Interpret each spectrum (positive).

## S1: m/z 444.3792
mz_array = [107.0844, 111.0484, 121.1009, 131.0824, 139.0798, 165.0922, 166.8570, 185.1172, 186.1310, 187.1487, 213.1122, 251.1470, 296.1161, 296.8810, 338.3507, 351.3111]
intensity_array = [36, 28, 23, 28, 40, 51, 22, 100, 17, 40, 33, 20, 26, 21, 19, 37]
No confident match or formula. Retention time: 2.8 min. Energy setting: 20.

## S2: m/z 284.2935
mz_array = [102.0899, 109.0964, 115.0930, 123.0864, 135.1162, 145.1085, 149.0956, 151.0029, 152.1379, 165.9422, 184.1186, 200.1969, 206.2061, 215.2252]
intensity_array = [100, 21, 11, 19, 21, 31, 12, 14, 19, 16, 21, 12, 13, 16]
Not annotated. Retention time: 2.9 min. Energy setting: 20.

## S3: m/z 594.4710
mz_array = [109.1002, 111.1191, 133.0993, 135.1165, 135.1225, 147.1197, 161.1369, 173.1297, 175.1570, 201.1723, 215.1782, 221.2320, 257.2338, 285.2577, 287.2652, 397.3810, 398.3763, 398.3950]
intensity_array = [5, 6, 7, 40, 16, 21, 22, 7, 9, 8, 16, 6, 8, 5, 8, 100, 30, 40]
The ion is C35H64NO6+. Retention time: 3.5 min. Energy setting: 20.
Peak assignments: 398.3763 C28H48N+; 397.3810 C29H49+; 285.2577 C21H33+; 135.1165 C10H15+

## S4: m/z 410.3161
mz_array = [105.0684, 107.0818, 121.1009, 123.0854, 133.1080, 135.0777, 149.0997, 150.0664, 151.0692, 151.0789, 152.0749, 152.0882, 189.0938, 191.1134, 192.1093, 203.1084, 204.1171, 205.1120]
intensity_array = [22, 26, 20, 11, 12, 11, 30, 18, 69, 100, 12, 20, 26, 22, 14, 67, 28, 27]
No annotation. Retention time: 3.5 min. Energy setting: 20.

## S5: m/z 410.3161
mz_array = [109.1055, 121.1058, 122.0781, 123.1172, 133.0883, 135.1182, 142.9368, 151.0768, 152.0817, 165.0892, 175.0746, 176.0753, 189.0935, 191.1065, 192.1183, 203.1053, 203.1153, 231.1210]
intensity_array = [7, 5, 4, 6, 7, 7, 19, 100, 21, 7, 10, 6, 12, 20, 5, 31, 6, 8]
No annotation. Retention time: 3.6 min. Energy setting: 20.

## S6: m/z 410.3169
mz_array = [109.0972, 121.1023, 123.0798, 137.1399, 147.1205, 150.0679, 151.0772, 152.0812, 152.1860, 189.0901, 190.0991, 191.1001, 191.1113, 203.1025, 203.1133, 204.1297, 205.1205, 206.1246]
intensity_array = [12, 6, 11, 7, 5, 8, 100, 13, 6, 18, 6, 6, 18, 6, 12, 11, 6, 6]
No annotation. Retention time: 3.6 min. Energy setting: 20.

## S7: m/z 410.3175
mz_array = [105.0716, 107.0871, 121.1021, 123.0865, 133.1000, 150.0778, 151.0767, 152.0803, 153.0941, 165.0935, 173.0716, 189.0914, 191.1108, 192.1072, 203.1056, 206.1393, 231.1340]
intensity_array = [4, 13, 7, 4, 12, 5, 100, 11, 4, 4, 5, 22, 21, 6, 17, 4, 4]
Unassigned. Retention time: 3.6 min. Energy setting: 20.

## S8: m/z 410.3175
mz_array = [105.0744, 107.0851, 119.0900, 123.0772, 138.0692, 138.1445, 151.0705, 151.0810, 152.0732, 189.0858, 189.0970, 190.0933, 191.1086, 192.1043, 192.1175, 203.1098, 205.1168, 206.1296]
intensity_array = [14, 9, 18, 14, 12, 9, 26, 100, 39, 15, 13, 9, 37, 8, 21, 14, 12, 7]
Not annotated. Retention time: 3.6 min. Energy setting: 20.

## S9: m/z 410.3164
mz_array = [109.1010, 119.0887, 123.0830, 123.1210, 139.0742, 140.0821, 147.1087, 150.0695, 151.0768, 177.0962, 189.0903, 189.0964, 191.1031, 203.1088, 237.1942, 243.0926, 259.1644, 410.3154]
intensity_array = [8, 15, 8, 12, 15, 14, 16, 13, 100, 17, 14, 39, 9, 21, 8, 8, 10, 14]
No annotation. Retention time: 3.6 min. Energy setting: 20.

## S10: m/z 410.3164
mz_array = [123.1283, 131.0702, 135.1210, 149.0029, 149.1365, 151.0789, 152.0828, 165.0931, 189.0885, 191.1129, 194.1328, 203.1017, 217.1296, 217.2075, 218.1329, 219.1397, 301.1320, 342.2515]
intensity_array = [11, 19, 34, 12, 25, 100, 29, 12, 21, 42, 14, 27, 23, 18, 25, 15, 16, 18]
Not annotated. Retention time: 3.6 min. Energy setting: 20.

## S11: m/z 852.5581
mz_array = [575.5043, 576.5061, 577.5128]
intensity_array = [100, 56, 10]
phosphatidylinositol; PI 34:2; C43H79O13P; [M+NH4]+. Retention time: 3.8 min. Energy setting: 20.
Peak assignments: 575.5043 C37H67O4+

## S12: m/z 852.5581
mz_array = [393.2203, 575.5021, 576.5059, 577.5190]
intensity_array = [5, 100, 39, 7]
[M+NH4]+ of PI 34:2, C43H79O13P (rule-based lipid annotation). Retention time: 3.8 min. Energy setting: 20.
Peak assignments: 577.5190 C37H69O4+; 575.5021 C37H67O4+

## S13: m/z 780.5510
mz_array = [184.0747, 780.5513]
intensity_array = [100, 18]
Likely formula C44H78NO8P ([M+H]+, ion C44H79NO8P+). Retention time: 3.8 min. Energy setting: 20.
Peak assignments: 780.5513 C44H79NO8P+ precursor; 184.0747 C12H10NO+

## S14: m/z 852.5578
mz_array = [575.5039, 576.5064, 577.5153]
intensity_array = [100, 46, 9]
Level 3: PI 34:2 | C43H79O13P | [M+NH4]+. Retention time: 3.8 min. Energy setting: 20.
Peak assignments: 575.5039 C37H67O4+

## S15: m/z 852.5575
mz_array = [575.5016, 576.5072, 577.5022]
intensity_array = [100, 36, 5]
Fragments are those of a phosphatidylinositol. Mass fits PI 34:2, C43H79O13P, as [M+NH4]+. Retention time: 3.8 min. Energy setting: 20.
Peak assignments: 577.5022 C33H69O7+; 575.5016 C37H67O4+

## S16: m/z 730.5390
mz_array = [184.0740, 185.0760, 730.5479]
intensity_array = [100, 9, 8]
Fragments are those of a phosphatidylcholine. Mass fits PC 32:2, C40H76NO8P, as [M+H]+. Retention time: 3.8 min. Energy setting: 20.
Peak assignments: 184.0740 C5H15NO4P+

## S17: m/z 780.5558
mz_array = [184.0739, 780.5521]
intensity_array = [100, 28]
PC 36:5, C44H78NO8P, [M+H]+; phosphatidylcholine by its class-specific fragments. Retention time: 3.9 min. Energy setting: 20.
Peak assignments: 780.5521 C44H79NO8P+ precursor; 184.0739 C5H15NO4P+

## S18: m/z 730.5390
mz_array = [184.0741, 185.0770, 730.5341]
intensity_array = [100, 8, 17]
Level 3: PC 32:2 | C40H76NO8P | [M+H]+. Retention time: 3.9 min. Energy setting: 20.
Peak assignments: 730.5341 C40H77NO8P+ precursor; 184.0741 C5H15NO4P+

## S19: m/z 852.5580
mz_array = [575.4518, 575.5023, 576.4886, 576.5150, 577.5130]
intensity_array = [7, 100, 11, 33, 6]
The ion is C43H83NO13P+. Likely class: Glycerophospholipids. Another ion of the same compound would help confirm this. Retention time: 3.9 min. Energy setting: 20.
Peak assignments: 576.5150 C40H66NO+; 575.5023 C37H67O4+; 575.4518 C32H63O8+

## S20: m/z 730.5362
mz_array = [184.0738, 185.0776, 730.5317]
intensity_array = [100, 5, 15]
[M+H]+ of PC 32:2, C40H76NO8P (rule-based lipid annotation). Retention time: 3.9 min. Energy setting: 20.
Peak assignments: 730.5317 C40H77NO8P+ precursor; 184.0738 C5H15NO4P+

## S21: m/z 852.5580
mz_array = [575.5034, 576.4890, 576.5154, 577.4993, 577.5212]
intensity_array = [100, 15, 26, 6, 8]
The ion is C43H83NO13P+. Likely class: Glycerophospholipids. Another ion of the same compound would help confirm this. Retention time: 3.9 min. Energy setting: 20.
Peak assignments: 577.4993 C40H65O2+; 576.5154 C40H66NO+; 575.5034 C37H67O4+

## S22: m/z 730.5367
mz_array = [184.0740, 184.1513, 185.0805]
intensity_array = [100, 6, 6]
phosphatidylcholine; PC 32:2; C40H76NO8P; [M+H]+. Retention time: 3.9 min. Energy setting: 20.
Peak assignments: 185.0805 C9H13O4+; 184.0740 C5H15NO4P+

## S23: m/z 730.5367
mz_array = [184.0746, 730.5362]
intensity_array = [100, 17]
Fragments are those of a phosphatidylcholine. Mass fits PC 32:2, C40H76NO8P, as [M+H]+. Retention time: 3.9 min. Energy setting: 20.

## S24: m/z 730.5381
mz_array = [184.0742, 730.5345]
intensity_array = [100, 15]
[M+H]+ of PC 32:2, C40H76NO8P (rule-based lipid annotation). Sum composition; the individual chains are not resolved. Retention time: 3.9 min. Energy setting: 20.
Peak assignments: 730.5345 C40H77NO8P+ precursor; 184.0742 C5H15NO4P+

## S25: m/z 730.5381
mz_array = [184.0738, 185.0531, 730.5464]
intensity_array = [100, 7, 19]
PC 32:2, C40H76NO8P, [M+H]+; phosphatidylcholine by its class-specific fragments. Retention time: 3.9 min. Energy setting: 20.
Peak assignments: 730.5464 C40H77NO8P+ precursor; 184.0738 C5H15NO4P+

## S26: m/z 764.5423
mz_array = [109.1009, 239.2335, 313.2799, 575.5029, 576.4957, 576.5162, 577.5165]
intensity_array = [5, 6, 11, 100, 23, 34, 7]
Fragments are those of a phosphatidylglycerol (or its isomer BMP). Mass fits PG 34:2, C40H75O10P, as [M+NH4]+. Retention time: 3.9 min. Energy setting: 20.
Peak assignments: 577.5165 C37H69O4+; 575.5029 C37H67O4+; 109.1009 C8H13+

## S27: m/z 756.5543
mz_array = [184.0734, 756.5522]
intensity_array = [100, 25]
Level 3: PC 34:3 | C42H78NO8P | [M+H]+. Retention time: 4.0 min. Energy setting: 20.
Peak assignments: 756.5522 C42H79NO8P+ precursor; 184.0734 C5H15NO4P+

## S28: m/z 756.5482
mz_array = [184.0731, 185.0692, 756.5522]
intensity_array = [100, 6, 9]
Likely formula C42H78NO8P ([M+H]+, ion C42H79NO8P+). Retention time: 4.0 min. Energy setting: 20.
Peak assignments: 756.5522 C42H79NO8P+ precursor; 184.0731 C5H15NO4P+

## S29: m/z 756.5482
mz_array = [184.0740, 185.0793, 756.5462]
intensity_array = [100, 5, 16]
Likely formula C42H78NO8P ([M+H]+, ion C42H79NO8P+). Retention time: 4.0 min. Energy setting: 20.
Peak assignments: 756.5462 C42H79NO8P+ precursor; 184.0740 C5H15NO4P+

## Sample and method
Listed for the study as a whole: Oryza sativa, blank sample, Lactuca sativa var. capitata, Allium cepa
Mass spectrometer: Waters Xevo G2 Q-Tof
Sample metadata: tissue: caryopsis; organism: Oryza rufipogon; biomaterial provider: National BioResource Project; strain: W1866
Project: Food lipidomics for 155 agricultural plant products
